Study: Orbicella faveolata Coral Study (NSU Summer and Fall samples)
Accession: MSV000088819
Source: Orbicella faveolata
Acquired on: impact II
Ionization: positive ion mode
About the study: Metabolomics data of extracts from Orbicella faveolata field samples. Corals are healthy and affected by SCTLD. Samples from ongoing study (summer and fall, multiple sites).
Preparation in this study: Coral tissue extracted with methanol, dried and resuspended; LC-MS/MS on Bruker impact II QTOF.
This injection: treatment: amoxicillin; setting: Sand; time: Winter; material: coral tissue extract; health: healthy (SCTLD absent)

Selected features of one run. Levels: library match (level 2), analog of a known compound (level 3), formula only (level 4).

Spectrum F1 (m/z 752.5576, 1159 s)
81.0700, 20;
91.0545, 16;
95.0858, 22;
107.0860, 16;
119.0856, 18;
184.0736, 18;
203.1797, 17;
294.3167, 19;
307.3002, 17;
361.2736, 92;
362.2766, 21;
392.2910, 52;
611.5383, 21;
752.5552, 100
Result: Level 4: C43H79NO7P+.
Annotated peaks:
- 81.0700 = C6H9+
- 91.0545 = C7H7+
- 95.0858 = C7H11+
- 107.0860 = C8H11+
- 119.0856 = C9H11+
- 184.0736 = C5H15NO4P+
- 203.1797 = C15H23+
- 294.3167 = C20H40N+
- 307.3002 = C21H39O+
- 361.2736 = C23H37O3+
- 392.2910 = C24H40O4+•
- 611.5383 = C41H71O3+
- 752.5552 = precursor

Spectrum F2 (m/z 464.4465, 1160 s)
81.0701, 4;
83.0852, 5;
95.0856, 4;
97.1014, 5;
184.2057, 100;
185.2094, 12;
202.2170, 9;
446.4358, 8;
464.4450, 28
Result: Best ion formula, uncertain: C30H58NO2+.
Annotated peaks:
- 83.0852 = C6H11+
- 97.1014 = C7H13+
- 184.2057 = C12H26N+
- 202.2170 = C12H28NO+
- 446.4358 = C30H56NO+
- 464.4450 = precursor

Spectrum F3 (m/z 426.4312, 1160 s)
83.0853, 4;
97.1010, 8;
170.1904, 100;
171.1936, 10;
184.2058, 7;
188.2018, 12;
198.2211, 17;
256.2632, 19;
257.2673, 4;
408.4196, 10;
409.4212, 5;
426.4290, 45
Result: C27H56NO2+; most likely C27H55NO2 as [M+H]+. No structure assigned.
Annotated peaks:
- 83.0853 = C6H11+
- 97.1010 = C7H13+
- 170.1904 = C11H24N+
- 184.2058 = C12H26N+
- 188.2018 = C11H26NO+
- 198.2211 = C13H28N+
- 256.2632 = C16H34NO+
- 408.4196 = C27H54NO+
- 426.4290 = precursor

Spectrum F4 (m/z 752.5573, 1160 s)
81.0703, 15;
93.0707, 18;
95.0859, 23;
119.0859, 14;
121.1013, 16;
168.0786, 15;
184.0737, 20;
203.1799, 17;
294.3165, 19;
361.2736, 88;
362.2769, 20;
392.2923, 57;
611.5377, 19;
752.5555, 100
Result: Precursor ion composition C43H79NO7P+; no structure assigned.
Annotated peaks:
- 81.0703 = C6H9+
- 93.0707 = C7H9+
- 95.0859 = C7H11+
- 119.0859 = C9H11+
- 121.1013 = C9H13+
- 168.0786 = C5H15NO3P+
- 184.0737 = C5H15NO4P+
- 203.1799 = C15H23+
- 294.3165 = C20H40N+
- 361.2736 = C23H37O3+
- 392.2923 = C20H43NO4P+
- 752.5555 = precursor

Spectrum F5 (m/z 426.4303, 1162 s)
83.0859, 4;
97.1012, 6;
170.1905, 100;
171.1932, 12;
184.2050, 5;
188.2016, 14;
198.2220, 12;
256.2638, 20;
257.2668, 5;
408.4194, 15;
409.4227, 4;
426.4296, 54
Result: C27H56NO2+; most likely C27H55NO2 as [M+H]+. No structure assigned.
Annotated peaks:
- 97.1012 = C7H13+
- 170.1905 = C11H24N+
- 188.2016 = C11H26NO+
- 198.2220 = C13H28N+
- 256.2638 = C16H34NO+
- 408.4194 = C27H54NO+
- 426.4296 = precursor

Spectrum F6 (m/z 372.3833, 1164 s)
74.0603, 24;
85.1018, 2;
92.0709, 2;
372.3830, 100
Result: C23H50NO2+; most likely C23H49NO2 as [M+H]+. No structure assigned.
Annotated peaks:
- 74.0603 = C3H8NO+
- 85.1018 = C6H13+
- 92.0709 = C3H10NO2+
- 372.3830 = precursor

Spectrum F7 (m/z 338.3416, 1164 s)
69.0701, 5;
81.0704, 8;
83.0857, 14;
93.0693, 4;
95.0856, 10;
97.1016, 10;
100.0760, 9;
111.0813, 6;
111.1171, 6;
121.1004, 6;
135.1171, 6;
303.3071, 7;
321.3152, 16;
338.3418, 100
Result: Level 3: C22H43NO | [M+H]+ | FA 22:1 amide or isomer.
Annotated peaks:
- 69.0701 = C5H9+
- 81.0704 = C6H9+
- 83.0857 = C6H11+
- 93.0693 = C7H9+
- 95.0856 = C7H11+
- 97.1016 = C7H13+
- 100.0760 = C5H10NO+
- 111.1171 = C8H15+
- 135.1171 = C10H15+
- 321.3152 = C22H41O+
- 338.3418 = precursor

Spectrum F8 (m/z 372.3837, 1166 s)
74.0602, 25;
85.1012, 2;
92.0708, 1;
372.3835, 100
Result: C23H50NO2+; most likely C23H49NO2 as [M+H]+. No structure assigned.
Annotated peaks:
- 74.0602 = C3H8NO+
- 85.1012 = C6H13+
- 92.0708 = C3H10NO2+
- 372.3835 = precursor

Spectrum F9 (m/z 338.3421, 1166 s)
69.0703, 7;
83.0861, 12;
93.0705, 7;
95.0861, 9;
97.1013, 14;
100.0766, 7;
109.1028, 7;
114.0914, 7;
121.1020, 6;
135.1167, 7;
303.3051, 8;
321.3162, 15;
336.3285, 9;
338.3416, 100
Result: Level 3: C22H43NO | [M+H]+ | FA 22:1 amide or isomer. Double-bond position and branching are not determined. Class: fatty acid amide.
Annotated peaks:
- 69.0703 = C5H9+
- 83.0861 = C6H11+
- 93.0705 = C7H9+
- 95.0861 = C7H11+
- 97.1013 = C7H13+
- 100.0766 = C5H10NO+
- 114.0914 = C6H12NO+
- 121.1020 = C9H13+
- 135.1167 = C10H15+
- 303.3051 = C22H39+
- 321.3162 = C22H41O+
- 338.3416 = precursor

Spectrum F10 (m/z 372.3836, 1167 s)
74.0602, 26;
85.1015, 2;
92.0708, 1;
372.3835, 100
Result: C23H50NO2+; most likely C23H49NO2 as [M+H]+. No structure assigned.
Annotated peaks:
- 74.0602 = C3H8NO+
- 85.1015 = C6H13+
- 372.3835 = precursor

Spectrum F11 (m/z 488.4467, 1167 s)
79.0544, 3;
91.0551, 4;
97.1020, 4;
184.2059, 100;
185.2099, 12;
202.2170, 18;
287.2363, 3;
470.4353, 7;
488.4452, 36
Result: Best ion formula, uncertain: C32H58NO2+.
Annotated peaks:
- 91.0551 = C7H7+
- 97.1020 = C7H13+
- 184.2059 = C12H26N+
- 202.2170 = C12H28NO+
- 470.4353 = C32H56NO+
- 488.4452 = precursor

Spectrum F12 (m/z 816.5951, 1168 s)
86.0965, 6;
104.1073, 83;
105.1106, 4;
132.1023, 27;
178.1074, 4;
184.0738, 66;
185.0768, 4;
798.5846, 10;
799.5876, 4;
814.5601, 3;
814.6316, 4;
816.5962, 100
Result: Lipid: PC O-40:8 (C48H82NO7P, [M+H]+).
Annotated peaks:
- 86.0965 = C5H12N+
- 104.1073 = C5H14NO+
- 132.1023 = C6H14NO2+
- 178.1074 = C7H16NO4+
- 184.0738 = C5H15NO4P+
- 798.5846 = C48H81NO6P+
- 816.5962 = precursor

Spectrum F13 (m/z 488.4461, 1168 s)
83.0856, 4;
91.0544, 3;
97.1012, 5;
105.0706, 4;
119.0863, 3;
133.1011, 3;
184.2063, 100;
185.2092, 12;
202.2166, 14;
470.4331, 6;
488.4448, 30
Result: Best ion formula, uncertain: C32H58NO2+.
Annotated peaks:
- 97.1012 = C7H13+
- 105.0706 = C8H9+
- 184.2063 = C12H26N+
- 202.2166 = C12H28NO+
- 488.4448 = precursor

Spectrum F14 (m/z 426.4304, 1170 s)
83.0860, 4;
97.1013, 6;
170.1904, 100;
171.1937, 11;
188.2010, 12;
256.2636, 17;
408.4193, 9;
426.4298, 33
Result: C27H56NO2+; most likely C27H55NO2 as [M+H]+. No structure assigned.
Annotated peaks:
- 83.0860 = C6H11+
- 97.1013 = C7H13+
- 170.1904 = C11H24N+
- 188.2010 = C11H26NO+
- 256.2636 = C16H34NO+
- 408.4193 = C27H54NO+
- 426.4298 = precursor

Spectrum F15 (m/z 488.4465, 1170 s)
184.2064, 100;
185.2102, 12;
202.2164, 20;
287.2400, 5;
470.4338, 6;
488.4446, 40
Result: Best ion formula, uncertain: C32H58NO2+.
Annotated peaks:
- 184.2064 = C12H26N+
- 202.2164 = C12H28NO+
- 488.4446 = precursor

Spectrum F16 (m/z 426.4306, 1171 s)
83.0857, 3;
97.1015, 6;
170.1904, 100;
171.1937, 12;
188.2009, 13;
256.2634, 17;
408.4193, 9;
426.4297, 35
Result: C27H56NO2+; most likely C27H55NO2 as [M+H]+. No structure assigned.
Annotated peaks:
- 97.1015 = C7H13+
- 170.1904 = C11H24N+
- 188.2009 = C11H26NO+
- 256.2634 = C16H34NO+
- 408.4193 = C27H54NO+
- 426.4297 = precursor

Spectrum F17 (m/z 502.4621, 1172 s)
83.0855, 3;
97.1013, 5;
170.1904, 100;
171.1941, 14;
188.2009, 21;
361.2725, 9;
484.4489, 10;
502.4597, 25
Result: Best ion formula, uncertain: C33H60NO2+.
Annotated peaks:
- 97.1013 = C7H13+
- 170.1904 = C11H24N+
- 188.2009 = C11H26NO+
- 502.4597 = precursor

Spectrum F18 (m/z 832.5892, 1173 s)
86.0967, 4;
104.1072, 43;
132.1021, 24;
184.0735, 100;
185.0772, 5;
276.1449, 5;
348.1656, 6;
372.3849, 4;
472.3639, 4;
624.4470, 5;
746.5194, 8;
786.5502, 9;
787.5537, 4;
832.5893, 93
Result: Level 3: PC 40:7 | C48H82NO8P | [M+H]+.
Annotated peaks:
- 104.1072 = C5H14NO+
- 132.1021 = C6H14NO2+
- 184.0735 = C5H15NO4P+
- 832.5893 = precursor

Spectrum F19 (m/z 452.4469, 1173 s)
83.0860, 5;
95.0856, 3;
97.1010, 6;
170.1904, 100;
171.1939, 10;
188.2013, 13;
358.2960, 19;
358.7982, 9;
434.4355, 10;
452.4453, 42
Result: Best ion formula, uncertain: C29H58NO2+.
Annotated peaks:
- 83.0860 = C6H11+
- 97.1010 = C7H13+
- 170.1904 = C11H24N+
- 188.2013 = C11H26NO+
- 434.4355 = C29H56NO+
- 452.4453 = precursor

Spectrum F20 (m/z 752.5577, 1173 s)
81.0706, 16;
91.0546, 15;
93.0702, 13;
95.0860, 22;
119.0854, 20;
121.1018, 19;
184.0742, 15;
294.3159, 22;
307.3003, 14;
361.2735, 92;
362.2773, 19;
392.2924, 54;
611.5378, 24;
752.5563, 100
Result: Composition C43H79NO7P+; not identified further. Likely class: Glycerophospholipids.
Annotated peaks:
- 81.0706 = C6H9+
- 91.0546 = C7H7+
- 93.0702 = C7H9+
- 95.0860 = C7H11+
- 119.0854 = C9H11+
- 121.1018 = C9H13+
- 184.0742 = C5H15NO4P+
- 294.3159 = C20H40N+
- 307.3003 = C21H39O+
- 361.2735 = C23H37O3+
- 392.2924 = C20H43NO4P+
- 752.5563 = precursor

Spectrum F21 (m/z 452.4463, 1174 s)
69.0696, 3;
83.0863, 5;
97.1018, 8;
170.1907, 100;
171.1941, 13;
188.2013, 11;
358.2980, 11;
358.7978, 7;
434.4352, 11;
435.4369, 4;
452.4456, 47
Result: Best ion formula, uncertain: C29H58NO2+.
Annotated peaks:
- 83.0863 = C6H11+
- 97.1018 = C7H13+
- 170.1907 = C11H24N+
- 188.2013 = C11H26NO+
- 434.4352 = C29H56NO+
- 452.4456 = precursor

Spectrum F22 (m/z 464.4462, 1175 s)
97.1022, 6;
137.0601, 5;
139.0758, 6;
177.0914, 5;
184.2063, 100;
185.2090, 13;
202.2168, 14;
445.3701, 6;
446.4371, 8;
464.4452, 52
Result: Best ion formula, uncertain: C30H58NO2+.
Annotated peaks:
- 97.1022 = C7H13+
- 137.0601 = C8H9O2+
- 139.0758 = C8H11O2+
- 184.2063 = C12H26N+
- 202.2168 = C12H28NO+
- 446.4371 = C30H56NO+
- 464.4452 = precursor

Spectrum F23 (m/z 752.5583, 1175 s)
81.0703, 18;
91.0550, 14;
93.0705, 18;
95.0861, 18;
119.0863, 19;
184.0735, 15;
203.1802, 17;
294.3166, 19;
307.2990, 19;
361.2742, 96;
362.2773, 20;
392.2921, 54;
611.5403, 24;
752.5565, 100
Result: Composition C43H79NO7P+; not identified further. Likely class: Glycerophospholipids.
Annotated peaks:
- 81.0703 = C6H9+
- 91.0550 = C7H7+
- 93.0705 = C7H9+
- 95.0861 = C7H11+
- 119.0863 = C9H11+
- 184.0735 = C5H15NO4P+
- 203.1802 = C15H23+
- 294.3166 = C20H40N+
- 307.2990 = C21H39O+
- 361.2742 = C23H37O3+
- 392.2921 = C20H43NO4P+
- 611.5403 = C41H71O3+
- 752.5565 = precursor

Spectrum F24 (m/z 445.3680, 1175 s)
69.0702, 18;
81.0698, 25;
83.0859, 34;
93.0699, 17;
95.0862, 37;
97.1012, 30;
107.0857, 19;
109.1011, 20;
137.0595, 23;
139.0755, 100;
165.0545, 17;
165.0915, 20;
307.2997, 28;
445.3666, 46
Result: Composition C29H49O3+; not identified further.
Annotated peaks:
- 69.0702 = C5H9+
- 81.0698 = C6H9+
- 83.0859 = C6H11+
- 93.0699 = C7H9+
- 95.0862 = C7H11+
- 97.1012 = C7H13+
- 107.0857 = C8H11+
- 109.1011 = C8H13+
- 137.0595 = C8H9O2+
- 139.0755 = C8H11O2+
- 165.0545 = C9H9O3+
- 165.0915 = C10H13O2+
- 307.2997 = C21H39O+
- 445.3666 = precursor

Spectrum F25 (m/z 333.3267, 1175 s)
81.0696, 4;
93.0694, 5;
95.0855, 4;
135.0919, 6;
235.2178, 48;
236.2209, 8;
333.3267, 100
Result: Best ion formula, uncertain: C22H41N2+.
Annotated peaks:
- 81.0696 = C6H9+
- 93.0694 = C7H9+
- 95.0855 = C7H11+
- 135.0919 = C8H11N2+
- 235.2178 = C15H27N2+
- 333.3267 = precursor

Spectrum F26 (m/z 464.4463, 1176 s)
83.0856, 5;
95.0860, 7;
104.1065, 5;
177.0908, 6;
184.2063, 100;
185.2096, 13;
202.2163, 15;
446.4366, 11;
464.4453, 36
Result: Best ion formula, uncertain: C30H58NO2+.
Annotated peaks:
- 83.0856 = C6H11+
- 95.0860 = C7H11+
- 104.1065 = C5H14NO+
- 184.2063 = C12H26N+
- 202.2163 = C12H28NO+
- 446.4366 = C30H56NO+
- 464.4453 = precursor

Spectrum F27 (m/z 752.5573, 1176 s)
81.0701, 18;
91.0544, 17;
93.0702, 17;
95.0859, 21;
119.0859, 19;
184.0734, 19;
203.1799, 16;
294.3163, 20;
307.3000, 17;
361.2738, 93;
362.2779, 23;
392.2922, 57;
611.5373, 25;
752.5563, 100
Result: Composition C43H79NO7P+; not identified further. Likely class: Glycerophospholipids.
Annotated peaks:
- 81.0701 = C6H9+
- 91.0544 = C7H7+
- 93.0702 = C7H9+
- 95.0859 = C7H11+
- 119.0859 = C9H11+
- 184.0734 = C5H15NO4P+
- 203.1799 = C15H23+
- 294.3163 = C20H40N+
- 307.3000 = C21H39O+
- 361.2738 = C23H37O3+
- 392.2922 = C20H43NO4P+
- 752.5563 = precursor

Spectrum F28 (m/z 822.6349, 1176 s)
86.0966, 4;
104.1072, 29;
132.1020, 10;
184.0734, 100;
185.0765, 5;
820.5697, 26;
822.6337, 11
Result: ether phosphatidylcholine; PC O-40:5; C48H88NO7P; [M+H]+.
Annotated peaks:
- 86.0966 = C5H12N+
- 104.1072 = C5H14NO+
- 132.1020 = C6H14NO2+
- 184.0734 = C5H15NO4P+
- 822.6337 = precursor

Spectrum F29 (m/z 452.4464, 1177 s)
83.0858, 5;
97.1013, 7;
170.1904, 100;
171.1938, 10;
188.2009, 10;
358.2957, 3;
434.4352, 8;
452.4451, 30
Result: Best ion formula, uncertain: C29H58NO2+.
Annotated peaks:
- 83.0858 = C6H11+
- 97.1013 = C7H13+
- 170.1904 = C11H24N+
- 188.2009 = C11H26NO+
- 434.4352 = C29H56NO+
- 452.4451 = precursor

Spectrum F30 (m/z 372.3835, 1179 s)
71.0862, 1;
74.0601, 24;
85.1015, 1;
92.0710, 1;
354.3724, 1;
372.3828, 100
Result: C23H50NO2+; most likely C23H49NO2 as [M+H]+. No structure assigned.
Annotated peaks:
- 71.0862 = C5H11+
- 74.0601 = C3H8NO+
- 85.1015 = C6H13+
- 92.0710 = C3H10NO2+
- 354.3724 = C23H48NO+
- 372.3828 = precursor

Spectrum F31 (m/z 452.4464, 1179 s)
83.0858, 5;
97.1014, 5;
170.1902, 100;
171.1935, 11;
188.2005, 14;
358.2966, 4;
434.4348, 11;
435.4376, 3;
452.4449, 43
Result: Best ion formula, uncertain: C29H58NO2+.
Annotated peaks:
- 83.0858 = C6H11+
- 97.1014 = C7H13+
- 170.1902 = C11H24N+
- 188.2005 = C11H26NO+
- 434.4348 = C29H56NO+
- 452.4449 = precursor

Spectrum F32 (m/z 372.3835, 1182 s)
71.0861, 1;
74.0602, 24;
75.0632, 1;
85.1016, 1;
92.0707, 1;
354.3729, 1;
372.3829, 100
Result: C23H50NO2+; most likely C23H49NO2 as [M+H]+. No structure assigned.
Annotated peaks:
- 71.0861 = C5H11+
- 74.0602 = C3H8NO+
- 85.1016 = C6H13+
- 92.0707 = C3H10NO2+
- 372.3829 = precursor

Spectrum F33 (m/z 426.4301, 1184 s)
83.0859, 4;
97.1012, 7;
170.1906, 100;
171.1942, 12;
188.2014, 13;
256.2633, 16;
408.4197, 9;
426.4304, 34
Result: C27H56NO2+; most likely C27H55NO2 as [M+H]+. No structure assigned.
Annotated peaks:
- 83.0859 = C6H11+
- 97.1012 = C7H13+
- 170.1906 = C11H24N+
- 188.2014 = C11H26NO+
- 256.2633 = C16H34NO+
- 408.4197 = C27H54NO+
- 426.4304 = precursor
